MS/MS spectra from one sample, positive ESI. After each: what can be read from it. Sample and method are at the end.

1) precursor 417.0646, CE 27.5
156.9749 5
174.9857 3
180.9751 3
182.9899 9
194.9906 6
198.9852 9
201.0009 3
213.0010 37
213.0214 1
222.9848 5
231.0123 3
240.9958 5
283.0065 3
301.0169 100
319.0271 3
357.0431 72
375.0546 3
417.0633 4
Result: Not annotated.

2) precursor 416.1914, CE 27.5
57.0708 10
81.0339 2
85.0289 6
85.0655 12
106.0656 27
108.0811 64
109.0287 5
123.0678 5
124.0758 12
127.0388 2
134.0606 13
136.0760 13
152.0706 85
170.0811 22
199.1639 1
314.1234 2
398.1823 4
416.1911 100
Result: The ion is C19H30NO9+.
Annotated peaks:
416.1911 C19H30NO9+ precursor
398.1823 C19H28NO8+ (loss of H2O)
170.0811 C8H12NO3+
152.0706 C8H10NO2+
136.0760 C8H10NO+
134.0606 C8H8NO+
124.0758 C7H10NO+
109.0287 C6H5O2+
108.0811 C7H10N+
106.0656 C7H8N+
85.0655 C5H9O+
85.0289 C4H5O2+
57.0708 C4H9+

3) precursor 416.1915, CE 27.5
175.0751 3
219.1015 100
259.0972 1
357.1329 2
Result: The ion is C19H30NO9+.
Annotated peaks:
219.1015 C13H15O3+ (loss of C6H15NO6)

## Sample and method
Species named by the depositors: Taxus wallichiana var. chinensis
Mass spectrometer: Q Exactive
Dataset: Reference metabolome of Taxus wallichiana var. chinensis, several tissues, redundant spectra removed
